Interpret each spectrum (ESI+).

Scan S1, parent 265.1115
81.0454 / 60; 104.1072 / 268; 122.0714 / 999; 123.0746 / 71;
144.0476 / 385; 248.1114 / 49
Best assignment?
[M]+, C12H17N4OS, Cc1ncc(C[n+]2csc(CCO)c2C)c(=N)[nH]1, Thiamine [level 2]. It comes off at 18 s.

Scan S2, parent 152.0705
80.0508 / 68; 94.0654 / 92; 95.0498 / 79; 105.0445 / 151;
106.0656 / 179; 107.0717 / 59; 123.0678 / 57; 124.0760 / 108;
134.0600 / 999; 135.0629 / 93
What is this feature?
C8H10NO2+; most likely C8H9NO2 as [M+H]+. No structure assigned. It comes off at 21 s.

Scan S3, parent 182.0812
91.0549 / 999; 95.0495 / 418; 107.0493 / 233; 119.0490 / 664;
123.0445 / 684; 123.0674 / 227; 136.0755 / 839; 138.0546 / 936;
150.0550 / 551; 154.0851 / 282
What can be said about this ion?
Ion formula C9H12NO3+; adduct and structure open. It comes off at 23 s.

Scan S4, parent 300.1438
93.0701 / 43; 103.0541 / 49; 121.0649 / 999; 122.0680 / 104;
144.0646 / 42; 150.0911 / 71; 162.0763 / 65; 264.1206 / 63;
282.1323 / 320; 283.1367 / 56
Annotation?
C14H22NO6+; most likely C14H21NO6 as [M+H]+. No structure assigned. It comes off at 24 s.
Ranked candidates for C14H21NO6 [M+H]+: Oc1ccc(CCNCC2(O)OCC(O)C(O)C2O)cc1 (in silico): 6%; OCC1OC(O)(CNCCc2ccc(O)cc2)C(O)C1O (in silico): 5%; not listed: 89%

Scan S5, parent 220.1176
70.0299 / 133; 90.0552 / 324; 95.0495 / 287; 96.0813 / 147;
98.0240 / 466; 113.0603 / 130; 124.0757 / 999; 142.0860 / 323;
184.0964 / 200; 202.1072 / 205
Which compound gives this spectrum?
Formula C9H17NO5, ion [M+H]+. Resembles pantothenic acid (CC(C)(CO)C(O)C(=O)NCCC(=O)O) but not peak for peak; possibly an isomer. It comes off at 31 s.

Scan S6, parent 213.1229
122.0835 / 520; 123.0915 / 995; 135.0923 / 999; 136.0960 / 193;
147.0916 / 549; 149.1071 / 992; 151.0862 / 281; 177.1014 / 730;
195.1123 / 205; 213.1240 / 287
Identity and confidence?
C10H17N2O3+; most likely C10H16N2O3 as [M+H]+. No structure assigned. It comes off at 44 s.
Ranked candidates for C10H16N2O3 [M+H]+: 4-(5,6-dimethylpyrazin-2-yl)butane-1,2,3-triol, Cc1ncc(CC(O)C(O)CO)nc1C: 13%; Cc1cnc(C)c(CC(O)C(O)CO)n1 (in silico): 6%; Cc1cnc(CC(O)C(O)CO)c(C)n1 (in silico): 3%; not listed: 78%

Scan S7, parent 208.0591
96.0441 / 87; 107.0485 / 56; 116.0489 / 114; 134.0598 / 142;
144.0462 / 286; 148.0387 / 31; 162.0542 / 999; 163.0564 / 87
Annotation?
C10H10NO4+; most likely C10H9NO4 as [M+H]+. No structure assigned. It comes off at 86 s.
Ranked candidates for C10H9NO4 [M+H]+: 2-(7-hydroxy-2-oxo-1,3-dihydroindol-3-yl)acetic acid, O=C(O)CC1C(=O)Nc2c(O)cccc21: 14%; 2-(6-hydroxy-2-oxo-1,3-dihydroindol-3-yl)acetic acid, O=C(O)CC1C(=O)Nc2cc(O)ccc21: 5%; 2-(5-hydroxy-2-oxo-1,3-dihydroindol-3-yl)acetic acid, O=C(O)CC1C(=O)Nc2ccc(O)cc21 (in silico): 3%; not listed: 78%

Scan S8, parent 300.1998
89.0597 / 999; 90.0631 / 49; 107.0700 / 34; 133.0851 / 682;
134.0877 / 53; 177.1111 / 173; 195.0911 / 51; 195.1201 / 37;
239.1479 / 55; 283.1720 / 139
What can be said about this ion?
Hexaethylene glycol, OCCOCCOCCOCCOCCOCCO; C12H26O7, [M+NH4]+. No standard was run. It comes off at 127 s.
Ranked candidates for C12H26O7 [M+NH4]+: Hexaethylene glycol, OCCOCCOCCOCCOCCOCCO: 93%; not listed: 7%

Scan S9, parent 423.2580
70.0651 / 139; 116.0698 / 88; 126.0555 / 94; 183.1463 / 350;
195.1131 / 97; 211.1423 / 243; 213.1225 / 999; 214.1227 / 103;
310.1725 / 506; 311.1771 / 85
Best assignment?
C21H35N4O5+; most likely C21H34N4O5 as [M+H]+. No structure assigned. It comes off at 147 s.
Ranked candidates for C21H34N4O5 [M+H]+: CC(C)CC(N)C(=O)N1CCCC1C(=O)N1CCCC1C(=O)N1CCCC1C(=O)O (in silico): 12%; CCC(C)C(N)C(=O)N1CCCC1C(=O)N1CCCC1C(=O)N1CCCC1C(=O)O (in silico): 9%; not listed: 79%

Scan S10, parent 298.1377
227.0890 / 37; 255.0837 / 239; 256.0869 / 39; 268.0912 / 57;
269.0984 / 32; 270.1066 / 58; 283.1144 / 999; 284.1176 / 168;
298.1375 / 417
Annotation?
Formula C17H19N3S ([M+H]+), rings plus double bonds: 10. No structure assigned. It comes off at 242 s.

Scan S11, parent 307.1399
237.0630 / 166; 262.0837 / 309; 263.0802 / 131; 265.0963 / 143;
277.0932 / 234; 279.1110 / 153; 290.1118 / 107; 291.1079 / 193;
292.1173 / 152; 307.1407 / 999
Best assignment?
Best formula C14H18N4O4 as [M+H]+; not identified further. It comes off at 307 s.

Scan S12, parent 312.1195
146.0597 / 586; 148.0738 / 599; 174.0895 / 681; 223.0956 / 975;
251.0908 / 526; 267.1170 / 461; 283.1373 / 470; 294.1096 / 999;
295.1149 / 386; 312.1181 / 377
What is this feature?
Formula only (level 4): C13H17N3O6, [M+H]+. It comes off at 317 s.

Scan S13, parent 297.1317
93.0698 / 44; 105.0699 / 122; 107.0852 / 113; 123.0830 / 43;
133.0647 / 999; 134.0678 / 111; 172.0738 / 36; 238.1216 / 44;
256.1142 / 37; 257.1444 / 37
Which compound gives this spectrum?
C15H21O6+; most likely C15H20O6 as [M+H]+. No structure assigned. It comes off at 362 s.

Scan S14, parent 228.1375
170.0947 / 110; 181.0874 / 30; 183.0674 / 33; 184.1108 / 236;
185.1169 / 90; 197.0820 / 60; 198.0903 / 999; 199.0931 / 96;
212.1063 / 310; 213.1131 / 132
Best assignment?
Ion formula C15H18NO+; adduct and structure open. It comes off at 364 s.

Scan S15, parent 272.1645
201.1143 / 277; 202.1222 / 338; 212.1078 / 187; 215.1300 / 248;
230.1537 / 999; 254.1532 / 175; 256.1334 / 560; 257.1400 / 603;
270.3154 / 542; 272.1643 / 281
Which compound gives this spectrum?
C17H22NO2+; most likely C17H21NO2 as [M+H]+. No structure assigned. It comes off at 402 s.

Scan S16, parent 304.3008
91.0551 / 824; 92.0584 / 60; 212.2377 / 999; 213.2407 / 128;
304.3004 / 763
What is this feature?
Benzododecinium, CCCCCCCCCCCC[N+](C)(C)Cc1ccccc1 or a close isomer (C21H38N, [M]+). Likely class: Benzene and substituted derivatives. It comes off at 414 s.
Ranked candidates for C21H38N [M]+: Benzododecinium, CCCCCCCCCCCC[N+](C)(C)Cc1ccccc1: 97%; not listed: 3%

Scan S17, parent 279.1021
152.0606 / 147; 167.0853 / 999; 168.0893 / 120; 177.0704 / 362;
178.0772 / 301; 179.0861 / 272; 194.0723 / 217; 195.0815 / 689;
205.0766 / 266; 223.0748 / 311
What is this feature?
Ion formula C18H15O3+; adduct and structure open. It comes off at 421 s.

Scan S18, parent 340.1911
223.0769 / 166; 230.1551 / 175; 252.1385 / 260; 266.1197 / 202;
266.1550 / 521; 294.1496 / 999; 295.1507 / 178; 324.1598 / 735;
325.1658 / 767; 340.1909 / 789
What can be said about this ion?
Ion formula probably C21H26NO3+. It comes off at 421 s.

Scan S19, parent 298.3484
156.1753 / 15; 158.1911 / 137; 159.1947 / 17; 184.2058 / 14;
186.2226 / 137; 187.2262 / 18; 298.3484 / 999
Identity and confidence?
Ion formula C20H44N+; adduct and structure open. Likely class: Organonitrogen compounds. It comes off at 438 s.

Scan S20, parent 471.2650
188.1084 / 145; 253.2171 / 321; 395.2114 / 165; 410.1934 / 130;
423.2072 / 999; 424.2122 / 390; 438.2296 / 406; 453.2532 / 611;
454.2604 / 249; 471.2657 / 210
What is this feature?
Ion formula probably C30H35N2O3+. It comes off at 456 s.

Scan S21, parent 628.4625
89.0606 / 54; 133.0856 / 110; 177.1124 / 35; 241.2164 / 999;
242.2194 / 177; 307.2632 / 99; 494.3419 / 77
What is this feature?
C31H66NO11+; most likely C31H62O11 as [M+NH4]+. No structure assigned. It comes off at 471 s.

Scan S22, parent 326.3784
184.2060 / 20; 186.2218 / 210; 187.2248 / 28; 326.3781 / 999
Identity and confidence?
Didecyl-dimethylammonium, CCCCCCCCCC[N+](C)(C)CCCCCCCCCC or a close isomer (C22H48N, [M]+). Likely class: Organonitrogen compounds. It comes off at 474 s.
Ranked candidates for C22H48N [M]+: Didecyl-dimethylammonium, CCCCCCCCCC[N+](C)(C)CCCCCCCCCC: 96%; not listed: 4%

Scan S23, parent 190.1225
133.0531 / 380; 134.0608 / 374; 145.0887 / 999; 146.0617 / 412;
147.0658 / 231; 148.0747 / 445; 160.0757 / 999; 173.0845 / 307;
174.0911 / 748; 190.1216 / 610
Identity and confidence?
C12H16NO+; most likely C12H15NO as [M+H]+. No structure assigned. It comes off at 476 s.
Ranked candidates for C12H15NO [M+H]+: 2,2,4-trimethyl-1H-quinolin-6-ol, CC1=CC(C)(C)Nc2ccc(O)cc21: 17%; 2,2,4-trimethyl-1H-quinolin-7-ol, CC1=CC(C)(C)Nc2cc(O)ccc21: 7%; not listed: 76%

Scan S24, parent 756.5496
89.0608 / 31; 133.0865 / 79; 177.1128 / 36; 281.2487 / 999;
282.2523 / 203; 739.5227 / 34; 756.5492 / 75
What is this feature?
C38H78NO13+; most likely C38H74O13 as [M+NH4]+. No structure assigned. It comes off at 498 s.
Ranked candidates for C38H74O13 [M+NH4]+: CCCCCCC=CCCCCCCCC(=O)OCCOCCOCCOCCOCCOCCOCCOCCOCCOCCOCCO (in silico): 10%; CCCCCCC(O)CC=CCCCCCCCC(=O)OCCOCCOCCOCCOCCOCCOCCOCCOCCOCCO (in silico): 3%; not listed: 87%

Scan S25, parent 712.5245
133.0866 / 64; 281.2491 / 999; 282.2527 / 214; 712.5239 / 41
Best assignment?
C36H74NO12+; most likely C36H70O12 as [M+NH4]+. No structure assigned. Likely class: Fatty Acyls. It comes off at 499 s.
Ranked candidates for C36H70O12 [M+NH4]+: CCCCCCC(O)CC=CCCCCCCCC(=O)OCCOCCOCCOCCOCCOCCOCCOCCOCCO (in silico): 7%; CCCCCCC=CCCCCCCCC(=O)OCCOCCOCCOCCOCCOCCOCCOCCOCCOCCO (in silico): 3%; not listed: 90%

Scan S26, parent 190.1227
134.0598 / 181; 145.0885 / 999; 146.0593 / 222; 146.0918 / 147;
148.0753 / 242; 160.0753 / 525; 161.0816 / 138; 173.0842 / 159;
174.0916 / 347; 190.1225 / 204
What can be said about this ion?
C12H16NO+; most likely C12H15NO as [M+H]+. No structure assigned. It comes off at 809 s.
Ranked candidates for C12H15NO [M+H]+: 2,2,4-trimethyl-1H-quinolin-6-ol, CC1=CC(C)(C)Nc2ccc(O)cc21: 17%; 2,2,4-trimethyl-1H-quinolin-7-ol, CC1=CC(C)(C)Nc2cc(O)ccc21: 7%; not listed: 76%

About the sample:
Source given for the study: food metagenome
Acquired on: maXis
Extract: ethanol
Method: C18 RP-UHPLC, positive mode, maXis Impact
Data set: GFOP - Food - Plate8 normalLQ
Tags: Global FoodOmics, GFOP, food, beverage, liquid, metabolome
MassIVE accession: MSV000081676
